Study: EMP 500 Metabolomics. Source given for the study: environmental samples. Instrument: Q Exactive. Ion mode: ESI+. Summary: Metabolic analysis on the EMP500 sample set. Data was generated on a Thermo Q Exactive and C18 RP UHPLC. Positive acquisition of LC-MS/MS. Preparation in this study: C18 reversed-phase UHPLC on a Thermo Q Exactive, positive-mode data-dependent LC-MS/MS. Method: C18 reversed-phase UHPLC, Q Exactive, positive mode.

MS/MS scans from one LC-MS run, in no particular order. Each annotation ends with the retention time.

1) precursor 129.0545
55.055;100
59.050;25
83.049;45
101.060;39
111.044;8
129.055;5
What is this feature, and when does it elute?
The ion is C6H9O3+. Likely class: Lactones. RT = 4.14 min.
Fragment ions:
- 55.055 C4H7+ loss of C2H2O3
- 59.050 C3H7O+ loss of C3H2O2
- 83.049 C5H7O+ loss of CH2O2
- 101.060 C5H9O2+ loss of CO
- 111.044 C6H7O2+ loss of H2O
- 129.055 C6H9O3+ (precursor)

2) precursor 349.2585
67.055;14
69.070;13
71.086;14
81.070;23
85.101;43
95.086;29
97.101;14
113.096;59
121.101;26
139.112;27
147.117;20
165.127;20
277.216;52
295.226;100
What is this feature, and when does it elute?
Ion C18H37O6+, likely [M+H]+ of C18H36O6; structure open. RT = 2.94 min.
Chance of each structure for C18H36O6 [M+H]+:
- 9,10,12,13-Tetrahydroxyoctadecanoic acid, CCCCCC(O)C(O)CC(O)C(O)CCCCCCCC(=O)O 34%
- Tetrasclerol E, CCCC(O)C(O)CCC(O)C(O)CCCCCCCCC(=O)O 6%
- none of these 60%
Fragment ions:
- 67.055 C5H7+
- 69.070 C5H9+
- 71.086 C5H11+
- 81.070 C6H9+
- 85.101 C6H13+
- 95.086 C7H11+
- 97.101 C7H13+
- 113.096 C7H13O+
- 121.101 C9H13+
- 139.112 C9H15O+
- 147.117 C11H15+
- 165.127 C11H17O+
- 277.216 C18H29O2+ loss of H8O4
- 295.226 C18H31O3+ loss of 3 H2O

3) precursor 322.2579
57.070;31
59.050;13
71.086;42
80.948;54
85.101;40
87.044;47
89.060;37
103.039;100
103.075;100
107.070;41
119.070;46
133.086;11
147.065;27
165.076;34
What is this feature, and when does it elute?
Ion C16H36NO5+, likely [M+NH4]+ of C16H32O5; structure open. RT = 4.42 min.
Chance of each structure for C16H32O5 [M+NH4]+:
- 2-[2-(2-decoxyethoxy)ethoxy]acetic acid, CCCCCCCCCCOCCOCCOCC(=O)O (in silico) 13%
- none of these 87%
Fragment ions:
- 57.070 C4H9+
- 59.050 C3H7O+
- 71.086 C5H11+
- 85.101 C6H13+
- 87.044 C4H7O2+
- 89.060 C4H9O2+
- 103.039 C4H7O3+
- 103.075 C5H11O2+
- 107.070 C4H11O3+
- 119.070 C5H11O3+
- 133.086 C6H13O3+
- 147.065 C6H11O4+
- 165.076 C6H13O5+

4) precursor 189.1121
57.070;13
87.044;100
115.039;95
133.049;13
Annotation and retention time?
Ion C9H17O4+, likely [M+H]+ of C9H16O4; structure open. RT = 2.83 min.
Fragment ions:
- 57.070 C4H9+
- 87.044 C4H7O2+
- 115.039 C5H7O3+ loss of C4H10O
- 133.049 C5H9O4+ loss of C4H8

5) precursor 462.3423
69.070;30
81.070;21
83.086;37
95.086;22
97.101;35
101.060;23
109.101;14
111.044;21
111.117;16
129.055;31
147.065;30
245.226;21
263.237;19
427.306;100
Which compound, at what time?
Ion C24H48NO7+, likely [M+NH4]+ of C24H44O7; structure open. Likely class: Fatty Acyls. RT = 4.29 min.
Fragment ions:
- 69.070 C5H9+
- 81.070 C6H9+
- 83.086 C6H11+
- 95.086 C7H11+
- 97.101 C7H13+
- 101.060 C5H9O2+
- 109.101 C8H13+
- 111.044 C6H7O2+
- 111.117 C8H15+
- 129.055 C6H9O3+
- 147.065 C6H11O4+
- 245.226 C18H29+
- 427.306 C24H43O6+ loss of H2O + NH3

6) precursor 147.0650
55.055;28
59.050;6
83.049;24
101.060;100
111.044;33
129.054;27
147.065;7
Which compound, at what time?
Putatively adipic acid (C6H10O4, [M+H]+): O=C(O)CCCCC(=O)O. Class: Lipids and lipid-like molecules > Fatty Acyls. RT = 4.15 min.
Fragment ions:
- 55.055 C4H7+ loss of C2H4O4
- 59.050 C3H7O+ loss of C3H4O3
- 83.049 C5H7O+ loss of CH2O2 + H2O
- 101.060 C5H9O2+ loss of CH2O2
- 111.044 C6H7O2+ loss of 2 H2O
- 129.054 C6H9O3+ loss of H2O
- 147.065 C6H11O4+ (precursor)

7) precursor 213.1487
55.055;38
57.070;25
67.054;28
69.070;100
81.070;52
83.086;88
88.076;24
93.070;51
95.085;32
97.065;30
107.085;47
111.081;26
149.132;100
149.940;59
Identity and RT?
[M+H-H2O]+ of Dodecanedioic acid (C12H22O4); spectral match. O=C(O)CCCCCCCCCCC(=O)O Shorthand FA 12:1;O2. Chain, branch and double-bond positions are not determined. Belongs to Lipids and lipid-like molecules > Fatty Acyls. RT = 3.17 min.
Fragment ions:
- 55.055 C4H7+
- 57.070 C4H9+
- 67.054 C5H7+
- 69.070 C5H9+
- 81.070 C6H9+
- 83.086 C6H11+
- 93.070 C7H9+
- 95.085 C7H11+
- 97.065 C6H9O+
- 107.085 C8H11+
- 111.081 C7H11O+
- 149.132 C11H17+ loss of CH2O2 + H2O

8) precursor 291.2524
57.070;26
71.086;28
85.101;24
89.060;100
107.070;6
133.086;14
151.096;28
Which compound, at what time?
The ion is C16H35O4+. Likely class: Organooxygen compounds. RT = 4.37 min.
Fragment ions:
- 57.070 C4H9+
- 71.086 C5H11+
- 85.101 C6H13+
- 107.070 C4H11O3+
- 151.096 C6H15O4+

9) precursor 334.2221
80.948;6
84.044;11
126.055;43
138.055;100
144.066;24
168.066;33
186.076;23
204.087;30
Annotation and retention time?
Ion C16H32NO6+, likely [M+H]+ of C16H31NO6; structure open. Likely class: Organooxygen compounds. RT = 2.88 min.
Chance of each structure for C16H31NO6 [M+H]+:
- CCCCCCCCOC1OC(CO)C(O)C(O)C1NC(C)=O 10%
- CCCCCCC(C)OC1OC(CO)C(O)C(O)C1NC(C)=O (in silico) 3%
- none of these 87%
Fragment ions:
- 84.044 C4H6NO+
- 126.055 C6H8NO2+
- 138.055 C7H8NO2+
- 144.066 C6H10NO3+
- 168.066 C8H10NO3+
- 204.087 C8H14NO5+

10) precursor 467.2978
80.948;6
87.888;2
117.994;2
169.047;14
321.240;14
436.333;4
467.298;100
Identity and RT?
Ion C24H44NaO7+, likely [M+Na]+ of C24H44O7; structure open. This ion alone may not settle the call. RT = 4.30 min.
Fragment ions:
- 169.047 C6H10NaO4+
- 321.240 C18H34NaO3+
- 467.298 C24H44NaO7+ (precursor)

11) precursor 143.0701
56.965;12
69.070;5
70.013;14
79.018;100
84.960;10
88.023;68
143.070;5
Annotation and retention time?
The ion is C7H11O3+. RT = 3.32 min.
Chance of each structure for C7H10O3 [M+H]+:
- Glycidyl methacrylate, C=C(C)C(=O)OCC1CO1 12%
- Diallyl carbonate, C=CCOC(=O)OCC=C 4%
- none of these 84%
Fragment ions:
- 69.070 C5H9+ loss of C2H2O3
- 79.018 C5H3O+ loss of C2H8O2
- 143.070 C7H11O3+ (precursor)

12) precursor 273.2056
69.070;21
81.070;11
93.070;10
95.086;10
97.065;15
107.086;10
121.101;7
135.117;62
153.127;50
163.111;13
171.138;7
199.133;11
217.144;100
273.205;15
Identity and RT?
Ion C15H29O4+, likely [M+H]+ of C15H28O4; structure open. Likely class: Fatty Acyls. RT = 4.31 min.
Fragment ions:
- 69.070 C5H9+
- 81.070 C6H9+
- 93.070 C7H9+
- 95.086 C7H11+
- 97.065 C6H9O+
- 107.086 C8H11+
- 121.101 C9H13+
- 135.117 C10H15+
- 153.127 C10H17O+
- 171.138 C10H19O2+
- 199.133 C11H19O3+ loss of C4H10O
- 217.144 C11H21O4+ loss of C4H8
- 273.205 C15H29O4+ (precursor)

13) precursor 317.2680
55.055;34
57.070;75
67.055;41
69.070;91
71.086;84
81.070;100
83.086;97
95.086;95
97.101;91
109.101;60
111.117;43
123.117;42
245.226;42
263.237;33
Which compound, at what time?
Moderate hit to 9,10-Dihydroxystearic acid, CCCCCCCCC(O)C(O)CCCCCCCC(=O)O; C18H36O4 as [M+H]+. The formula is firmer than the structure. Chain isomers are possible. Compound class: Fatty Acyls. RT = 4.13 min.
Fragment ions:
- 55.055 C4H7+
- 57.070 C4H9+
- 67.055 C5H7+
- 69.070 C5H9+
- 71.086 C5H11+
- 81.070 C6H9+
- 83.086 C6H11+
- 95.086 C7H11+
- 97.101 C7H13+
- 109.101 C8H13+
- 263.237 C18H31O+ loss of 3 H2O

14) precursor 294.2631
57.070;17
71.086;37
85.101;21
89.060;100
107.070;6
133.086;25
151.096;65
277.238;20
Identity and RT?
Ion C15H36NO4+, likely [M+NH4]+ of C15H32O4; structure open. Likely class: Organooxygen compounds. RT = 4.11 min.
Chance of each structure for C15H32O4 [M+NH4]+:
- 2-[2-(2-nonoxyethoxy)ethoxy]ethanol, CCCCCCCCCOCCOCCOCCO 49%
- 2-[2-[2-(7-methyloctoxy)ethoxy]ethoxy]ethanol, CC(C)CCCCCCOCCOCCOCCO 4%
- 2-[2-[2-(6-methyloctoxy)ethoxy]ethoxy]ethanol, CCC(C)CCCCCOCCOCCOCCO 4%
- none of these 43%
Fragment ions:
- 57.070 C4H9+
- 71.086 C5H11+
- 85.101 C6H13+
- 107.070 C4H11O3+
- 151.096 C6H15O4+
- 277.238 C15H33O4+ loss of NH3

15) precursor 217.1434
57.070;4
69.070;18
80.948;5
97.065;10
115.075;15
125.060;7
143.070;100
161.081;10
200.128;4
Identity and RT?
Ion C11H21O4+, likely [M+H]+ of C11H20O4; structure open. RT = 3.33 min.
Fragment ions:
- 57.070 C4H9+
- 69.070 C5H9+
- 97.065 C6H9O+
- 115.075 C6H11O2+
- 143.070 C7H11O3+ loss of C4H10O
- 161.081 C7H13O4+ loss of C4H8

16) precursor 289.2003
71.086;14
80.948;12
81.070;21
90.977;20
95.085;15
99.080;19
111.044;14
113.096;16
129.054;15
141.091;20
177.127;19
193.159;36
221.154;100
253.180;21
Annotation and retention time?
Ion C15H29O5+, likely [M+H]+ of C15H28O5; structure open. RT = 3.24 min.
Fragment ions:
- 71.086 C5H11+
- 81.070 C6H9+
- 95.085 C7H11+
- 99.080 C6H11O+
- 111.044 C6H7O2+
- 113.096 C7H13O+
- 129.054 C6H9O3+
- 141.091 C8H13O2+
- 177.127 C12H17O+
- 193.159 C13H21O+ loss of C2H8O4
- 221.154 C14H21O2+ loss of CH8O3
- 253.180 C15H25O3+ loss of 2 H2O

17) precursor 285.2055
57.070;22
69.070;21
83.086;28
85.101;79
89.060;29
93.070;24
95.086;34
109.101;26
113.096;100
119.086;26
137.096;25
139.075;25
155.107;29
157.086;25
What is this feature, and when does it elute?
The ion is C16H29O4+. RT = 2.91 min.
Fragment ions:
- 57.070 C4H9+
- 69.070 C5H9+
- 83.086 C6H11+
- 85.101 C6H13+
- 93.070 C7H9+
- 95.086 C7H11+
- 109.101 C8H13+
- 113.096 C7H13O+
- 119.086 C9H11+
- 137.096 C9H13O+
- 139.075 C8H11O2+
- 155.107 C9H15O2+
- 157.086 C8H13O3+

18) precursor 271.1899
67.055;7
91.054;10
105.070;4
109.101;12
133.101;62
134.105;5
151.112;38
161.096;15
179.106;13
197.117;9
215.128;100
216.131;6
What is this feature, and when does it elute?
Ion C15H27O4+, likely [M+H]+ of C15H26O4; structure open. RT = 4.12 min.
Fragment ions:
- 67.055 C5H7+
- 91.054 C7H7+
- 105.070 C8H9+
- 109.101 C8H13+
- 133.101 C10H13+
- 151.112 C10H15O+
- 197.117 C11H17O3+ loss of C4H10O
- 215.128 C11H19O4+ loss of C4H8

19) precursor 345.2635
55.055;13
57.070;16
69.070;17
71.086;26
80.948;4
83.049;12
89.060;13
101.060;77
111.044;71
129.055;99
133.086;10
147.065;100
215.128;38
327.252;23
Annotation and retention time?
Ion C19H37O5+, likely [M+H]+ of C19H36O5; structure open. Likely class: Fatty Acyls. RT = 4.77 min.
Fragment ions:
- 55.055 C4H7+
- 57.070 C4H9+
- 69.070 C5H9+
- 71.086 C5H11+
- 83.049 C5H7O+
- 101.060 C5H9O2+
- 111.044 C6H7O2+
- 129.055 C6H9O3+
- 147.065 C6H11O4+
- 215.128 C11H19O4+
- 327.252 C19H35O4+ loss of H2O

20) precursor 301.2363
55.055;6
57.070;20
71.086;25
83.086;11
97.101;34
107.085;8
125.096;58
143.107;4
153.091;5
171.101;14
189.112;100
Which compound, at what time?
Ion C17H33O4+, likely [M+H]+ of C17H32O4; structure open. Likely class: Fatty Acyls. RT = 4.75 min.
Chance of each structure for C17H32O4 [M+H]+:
- Dibutyl nonanedioate, CCCCOC(=O)CCCCCCCC(=O)OCCCC 9%
- bis(2-methylpropyl) nonanedioate, CC(C)COC(=O)CCCCCCCC(=O)OCC(C)C 4%
- none of these 87%
Fragment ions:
- 55.055 C4H7+
- 57.070 C4H9+
- 71.086 C5H11+
- 83.086 C6H11+
- 97.101 C7H13+
- 107.085 C8H11+
- 125.096 C8H13O+
- 143.107 C8H15O2+
- 153.091 C9H13O2+
- 171.101 C9H15O3+
- 189.112 C9H17O4+

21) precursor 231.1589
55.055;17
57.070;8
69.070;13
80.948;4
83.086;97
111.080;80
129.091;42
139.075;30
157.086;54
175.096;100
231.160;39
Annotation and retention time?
Ion C12H23O4+, likely [M+H]+ of C12H22O4; structure open. Likely class: Fatty Acyls. RT = 3.59 min.
Fragment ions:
- 55.055 C4H7+
- 57.070 C4H9+
- 69.070 C5H9+
- 83.086 C6H11+
- 111.080 C7H11O+
- 129.091 C7H13O2+
- 157.086 C8H13O3+ loss of C4H10O
- 175.096 C8H15O4+ loss of C4H8
- 231.160 C12H23O4+ (precursor)

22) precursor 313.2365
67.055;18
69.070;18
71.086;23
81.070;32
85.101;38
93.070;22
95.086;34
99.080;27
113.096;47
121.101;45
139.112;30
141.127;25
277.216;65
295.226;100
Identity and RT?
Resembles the [M+H-H2O]+ spectrum of FA 18:1;O2 (m/z 297.2424); the precursor differs by +O. Ion formula C18H33O4+. Suggests an extra oxygen (hydroxylated or oxidized form). The link is tentative. RT = 3.25 min.
Fragment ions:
- 67.055 C5H7+
- 69.070 C5H9+
- 71.086 C5H11+
- 81.070 C6H9+
- 85.101 C6H13+
- 93.070 C7H9+
- 95.086 C7H11+
- 99.080 C6H11O+
- 113.096 C7H13O+
- 121.101 C9H13+
- 139.112 C9H15O+
- 277.216 C18H29O2+ loss of 2 H2O
- 295.226 C18H31O3+ loss of H2O

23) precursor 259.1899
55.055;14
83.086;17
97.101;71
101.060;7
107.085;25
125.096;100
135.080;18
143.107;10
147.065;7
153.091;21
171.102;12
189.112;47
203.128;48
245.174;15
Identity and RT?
Ion C14H27O4+, likely [M+H]+ of C14H26O4; structure open. Likely class: Fatty Acyls. RT = 4.51 min.
Chance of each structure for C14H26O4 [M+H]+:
- 9-(3-methylbutoxy)-9-oxononanoic acid, CC(C)CCOC(=O)CCCCCCCC(=O)O 33%
- 9-oxo-9-pentoxynonanoic acid, CCCCCOC(=O)CCCCCCCC(=O)O 14%
- 8-hexanoyloxyoctanoic acid, CCCCCC(=O)OCCCCCCCC(=O)O (in silico) 4%
- none of these 49%
Fragment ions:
- 55.055 C4H7+
- 83.086 C6H11+
- 97.101 C7H13+
- 101.060 C5H9O2+
- 107.085 C8H11+
- 125.096 C8H13O+
- 135.080 C9H11O+
- 143.107 C8H15O2+
- 147.065 C6H11O4+
- 171.102 C9H15O3+ loss of C5H12O
- 189.112 C9H17O4+ loss of C5H10
- 203.128 C10H19O4+ loss of C4H8
- 245.174 C13H25O4+ loss of CH2

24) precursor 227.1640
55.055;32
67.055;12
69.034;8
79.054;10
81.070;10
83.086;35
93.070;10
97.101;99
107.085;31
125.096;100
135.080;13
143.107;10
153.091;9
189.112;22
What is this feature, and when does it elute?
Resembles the [M+H-H2O]+ spectrum of Azelaic acid (O=C(O)CCCCCCCC(=O)O, m/z 171.1016); the precursor differs by +C4H8. Ion formula C13H23O3+. Suggests C4H8 more (longer chain). Treat the relationship as a lead only. RT = 3.82 min.
Fragment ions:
- 55.055 C4H7+
- 67.055 C5H7+
- 69.034 C4H5O+
- 79.054 C6H7+
- 81.070 C6H9+
- 83.086 C6H11+
- 93.070 C7H9+
- 97.101 C7H13+
- 107.085 C8H11+
- 125.096 C8H13O+
- 143.107 C8H15O2+ loss of C5H8O

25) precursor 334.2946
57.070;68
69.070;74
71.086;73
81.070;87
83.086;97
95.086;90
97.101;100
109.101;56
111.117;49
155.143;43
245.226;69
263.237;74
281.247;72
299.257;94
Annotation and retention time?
C18H36O4, [M+NH4]+: 9,10-Dihydroxystearic acid or an isomer (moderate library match). CCCCCCCCC(O)C(O)CCCCCCCC(=O)O In shorthand, FA 18:0;O2. Chain, branch and double-bond positions are not determined. Belongs to Lipids and lipid-like molecules > Fatty Acyls. RT = 4.14 min.
Fragment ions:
- 57.070 C4H9+
- 69.070 C5H9+
- 71.086 C5H11+
- 81.070 C6H9+
- 83.086 C6H11+
- 95.086 C7H11+
- 97.101 C7H13+
- 109.101 C8H13+
- 245.226 C18H29+ loss of H11NO4
- 263.237 C18H31O+ loss of H9NO3
- 281.247 C18H33O2+ loss of 2 H2O + NH3
- 299.257 C18H35O3+ loss of H2O + NH3

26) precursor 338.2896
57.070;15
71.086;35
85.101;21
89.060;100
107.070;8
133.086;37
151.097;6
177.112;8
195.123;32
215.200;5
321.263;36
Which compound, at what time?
Ion C17H40NO5+, likely [M+NH4]+ of C17H36O5; structure open. Likely class: Organooxygen compounds. RT = 4.10 min.
Chance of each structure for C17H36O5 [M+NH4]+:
- 2-[2-[2-(2-nonoxyethoxy)ethoxy]ethoxy]ethanol, CCCCCCCCCOCCOCCOCCOCCO 29%
- 2-[2-[2-[2-(7-methyloctoxy)ethoxy]ethoxy]ethoxy]ethanol, CC(C)CCCCCCOCCOCCOCCOCCO 18%
- 2-[2-[2-[2-(6-methyloctoxy)ethoxy]ethoxy]ethoxy]ethanol, CCC(C)CCCCCOCCOCCOCCOCCO 9%
- none of these 44%
Fragment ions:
- 57.070 C4H9+
- 71.086 C5H11+
- 85.101 C6H13+
- 107.070 C4H11O3+
- 151.097 C6H15O4+
- 195.123 C8H19O5+
- 321.263 C17H37O5+ loss of NH3

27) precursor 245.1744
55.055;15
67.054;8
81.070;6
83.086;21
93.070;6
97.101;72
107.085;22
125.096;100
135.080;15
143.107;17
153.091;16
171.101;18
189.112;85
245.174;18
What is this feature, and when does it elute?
Ion C13H25O4+, likely [M+H]+ of C13H24O4; structure open. Likely class: Fatty Acyls. RT = 3.82 min.
Chance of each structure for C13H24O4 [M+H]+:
- 9-butoxy-9-oxononanoic acid, CCCCOC(=O)CCCCCCCC(=O)O (in silico) 16%
- none of these 84%
Fragment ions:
- 55.055 C4H7+
- 67.054 C5H7+
- 81.070 C6H9+
- 83.086 C6H11+
- 93.070 C7H9+
- 97.101 C7H13+
- 107.085 C8H11+
- 125.096 C8H13O+
- 143.107 C8H15O2+
- 171.101 C9H15O3+ loss of C4H10O
- 189.112 C9H17O4+ loss of C4H8
- 245.174 C13H25O4+ (precursor)

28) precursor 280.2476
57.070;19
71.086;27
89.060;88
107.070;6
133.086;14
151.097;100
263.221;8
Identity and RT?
Ion C14H34NO4+, likely [M+NH4]+ of C14H30O4; structure open. Likely class: Organooxygen compounds. RT = 3.78 min.
Chance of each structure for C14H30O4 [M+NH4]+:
- 2-[2-(2-octoxyethoxy)ethoxy]ethanol, CCCCCCCCOCCOCCOCCO 43%
- none of these 57%
Fragment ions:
- 57.070 C4H9+
- 71.086 C5H11+
- 107.070 C4H11O3+
- 151.097 C6H15O4+
- 263.221 C14H31O4+ loss of NH3

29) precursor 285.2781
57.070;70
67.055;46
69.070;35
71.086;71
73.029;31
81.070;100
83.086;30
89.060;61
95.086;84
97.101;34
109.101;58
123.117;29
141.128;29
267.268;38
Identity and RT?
The ion is C18H37O2+. RT = 4.27 min.
Fragment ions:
- 57.070 C4H9+
- 67.055 C5H7+
- 69.070 C5H9+
- 71.086 C5H11+
- 73.029 C3H5O2+
- 81.070 C6H9+
- 83.086 C6H11+
- 95.086 C7H11+
- 97.101 C7H13+
- 109.101 C8H13+
- 123.117 C9H15+
- 141.128 C9H17O+
- 267.268 C18H35O+ loss of H2O
